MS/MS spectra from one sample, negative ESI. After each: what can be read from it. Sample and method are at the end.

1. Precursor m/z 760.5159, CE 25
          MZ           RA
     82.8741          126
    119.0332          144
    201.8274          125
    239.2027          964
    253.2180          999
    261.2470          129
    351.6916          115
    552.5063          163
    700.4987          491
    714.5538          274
Likely formula C39H74NO8P ([M+HCOO]-, ion C40H75NO10P-). Likely class: Glycerophospholipids. It comes off at 7.7 min.
Fragment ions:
239.2027: C15H27O2-
253.2180: C16H29O2-
261.2470: C18H31N-•

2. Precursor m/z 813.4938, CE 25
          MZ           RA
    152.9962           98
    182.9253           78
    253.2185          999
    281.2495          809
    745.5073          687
Unknown. It comes off at 7.9 min.

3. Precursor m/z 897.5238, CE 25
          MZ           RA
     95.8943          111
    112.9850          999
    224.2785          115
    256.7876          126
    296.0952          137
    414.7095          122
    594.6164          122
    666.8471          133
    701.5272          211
No confident match or formula. It comes off at 7.6 min.

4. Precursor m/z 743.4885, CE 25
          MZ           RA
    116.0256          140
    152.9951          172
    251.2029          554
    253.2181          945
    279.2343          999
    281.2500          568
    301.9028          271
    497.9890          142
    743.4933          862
Lipid: PG 34:3 (C40H73O10P, [M-H]-). Sum composition; the individual chains are not resolved. It comes off at 7.7 min.
Fragment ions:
251.2029: C16H27O2-
253.2181: C16H29O2-
279.2343: C18H31O2-
281.2500: C18H33O2-
743.4933: C40H72O10P- (precursor)

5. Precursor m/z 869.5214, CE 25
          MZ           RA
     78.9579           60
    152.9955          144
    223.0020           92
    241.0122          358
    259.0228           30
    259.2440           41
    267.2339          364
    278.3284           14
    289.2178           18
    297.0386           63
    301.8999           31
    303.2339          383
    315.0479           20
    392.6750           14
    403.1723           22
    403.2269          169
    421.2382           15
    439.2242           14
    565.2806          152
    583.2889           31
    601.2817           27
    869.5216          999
Lipid: PI 17:1_20:4 (C46H79O13P, [M-H]-). Chain lengths come from the fragments; sn-positions and double-bond positions are open. It comes off at 7.7 min.
Fragment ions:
152.9955: C3H6O5P-
223.0020: C6H8O7P-
241.0122: C6H10O8P-
259.0228: C6H12O9P-
259.2440: C19H31-
267.2339: C17H31O2-
289.2178: C19H29O2-
297.0386: C9H14O9P-
303.2339: C20H31O2-
403.1723: C29H23O2-
403.2269: C20H36O6P-
421.2382: C20H38O7P-
565.2806: C26H46O11P-
601.2817: C29H46O11P-
869.5216: C46H78O13P- (precursor)

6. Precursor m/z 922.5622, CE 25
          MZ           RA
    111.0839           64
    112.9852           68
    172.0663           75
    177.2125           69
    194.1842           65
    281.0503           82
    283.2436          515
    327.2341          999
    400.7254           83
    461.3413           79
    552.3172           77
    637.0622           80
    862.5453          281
[M+HCOO]- of PC 22:6_22:6, C52H80NO8P (rule-based lipid annotation). Double-bond positions are not determined. It comes off at 7.7 min.
Fragment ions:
283.2436: C21H31-
327.2341: C22H31O2-
461.3413: C25H50O5P-

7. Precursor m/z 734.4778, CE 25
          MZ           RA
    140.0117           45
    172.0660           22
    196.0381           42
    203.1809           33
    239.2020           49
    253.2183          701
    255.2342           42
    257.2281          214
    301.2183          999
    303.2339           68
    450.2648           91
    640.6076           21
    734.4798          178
Head-group and chain ions give phosphatidylethanolamine: PE 16:1_20:5, C41H70NO8P, [M-H]-. Chain lengths come from the fragments; sn-positions and double-bond positions are open. It comes off at 7.8 min.
Fragment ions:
140.0117: C2H7NO4P-
196.0381: C5H11NO5P-
239.2020: C15H27O2-
253.2183: C16H29O2-
255.2342: C16H31O2-
257.2281: C19H29-
301.2183: C20H29O2-
303.2339: C20H31O2-
450.2648: C21H41NO7P-
734.4798: C41H69NO8P- (precursor)

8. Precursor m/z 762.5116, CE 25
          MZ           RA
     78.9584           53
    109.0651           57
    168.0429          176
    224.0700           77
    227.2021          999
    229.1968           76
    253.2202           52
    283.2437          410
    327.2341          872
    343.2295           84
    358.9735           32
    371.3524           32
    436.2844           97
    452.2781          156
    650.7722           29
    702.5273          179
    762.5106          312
Likely formula C43H74NO8P ([M-H]-, ion C43H73NO8P-). Likely class: Glycerophospholipids. It comes off at 7.8 min.
Fragment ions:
78.9584: O3P-
168.0429: C4H11NO4P-
224.0700: C7H15NO5P-
227.2021: C14H27O2-
229.1968: C17H25-
283.2437: C21H31-
327.2341: C22H31O2-
343.2295: C22H31O3-
436.2844: C21H43NO6P-
762.5106: C43H73NO8P- (precursor)
Structure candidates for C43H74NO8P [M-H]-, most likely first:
CCC=CCC=CCC=CCC=CCC=CCC=CCCC(=O)OC(COC(=O)CCCCCCCCCCCCC)COP(=O)(O)OCCN(C)C 0.17
CCC=CCC=CCC=CCC=CCC=CCC=CCCC(=O)OCC(COP(=O)(O)OCCN(C)C)OC(=O)CCCCCCCCCCCCC 0.15
none of these 0.68

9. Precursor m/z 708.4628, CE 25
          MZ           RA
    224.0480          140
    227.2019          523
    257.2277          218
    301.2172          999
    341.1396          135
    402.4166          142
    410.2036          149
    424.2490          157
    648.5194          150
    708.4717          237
Likely formula C39H68NO8P ([M-H]-, ion C39H67NO8P-). Likely class: Glycerophospholipids. It comes off at 7.6 min.
Fragment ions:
224.0480: C10H11NO3P-
227.2019: C14H27O2-
257.2277: C19H29-
301.2172: C20H29O2-
341.1396: C20H21O5-
424.2490: C19H39NO7P-

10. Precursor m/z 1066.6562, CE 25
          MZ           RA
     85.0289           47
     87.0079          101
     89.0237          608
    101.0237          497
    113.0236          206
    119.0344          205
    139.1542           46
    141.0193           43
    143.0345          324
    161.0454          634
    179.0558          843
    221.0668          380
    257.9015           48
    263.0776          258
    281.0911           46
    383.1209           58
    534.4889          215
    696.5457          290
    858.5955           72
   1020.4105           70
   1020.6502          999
The ion is C53H96NO20-. Likely class: Sphingolipids. It comes off at 7.8 min.
Fragment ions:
85.0289: C4H5O2-
101.0237: C4H5O3-
119.0344: C4H7O4-
141.0193: C6H5O4-
143.0345: C6H7O4-
161.0454: C6H9O5-
179.0558: C6H11O6-
221.0668: C8H13O7-
263.0776: C10H15O8-
383.1209: C14H23O12-
696.5457: C40H74NO8-
858.5955: C46H84NO13-
1020.6502: C52H94NO18- (CH2O2 lost)

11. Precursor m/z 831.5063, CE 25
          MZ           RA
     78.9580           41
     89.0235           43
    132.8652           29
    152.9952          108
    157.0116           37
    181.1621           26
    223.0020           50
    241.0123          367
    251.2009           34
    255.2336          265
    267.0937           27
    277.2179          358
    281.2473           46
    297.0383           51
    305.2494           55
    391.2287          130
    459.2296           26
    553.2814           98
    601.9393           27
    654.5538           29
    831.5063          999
Head-group and chain ions give phosphatidylinositol: PI 16:0_18:3, C43H77O13P, [M-H]-. Double-bond positions are not determined. It comes off at 7.8 min.
Fragment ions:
223.0020: C6H8O7P-
241.0123: C6H10O8P-
255.2336: C16H31O2-
277.2179: C18H29O2-
297.0383: C9H14O9P-
305.2494: C20H33O2-
391.2287: C26H31O3-
553.2814: C25H46O11P-
831.5063: C43H76O13P- (precursor)

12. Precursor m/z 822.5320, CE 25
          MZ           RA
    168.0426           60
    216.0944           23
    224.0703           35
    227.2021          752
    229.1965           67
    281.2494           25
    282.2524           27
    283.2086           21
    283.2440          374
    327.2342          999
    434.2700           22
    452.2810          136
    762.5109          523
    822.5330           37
Lipid: PC 14:0_22:6 (C44H76NO8P, [M+HCOO]-). Double-bond positions are not determined. It comes off at 7.8 min.
Fragment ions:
227.2021: C14H27O2-
229.1965: C17H25-
283.2440: C21H31-
327.2342: C22H31O2-
762.5109: C43H73NO8P- (C2H4O2 lost)
822.5330: C45H77NO10P- (precursor)

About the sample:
Source: Homo sapiens
MS platform: ABI Sciex 6600 TripleTOF
Study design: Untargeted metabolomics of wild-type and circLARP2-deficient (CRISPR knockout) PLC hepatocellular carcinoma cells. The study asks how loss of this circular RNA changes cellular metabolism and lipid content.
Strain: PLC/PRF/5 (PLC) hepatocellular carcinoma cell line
Genotype: wild type
Material: Cultured cells
Sample: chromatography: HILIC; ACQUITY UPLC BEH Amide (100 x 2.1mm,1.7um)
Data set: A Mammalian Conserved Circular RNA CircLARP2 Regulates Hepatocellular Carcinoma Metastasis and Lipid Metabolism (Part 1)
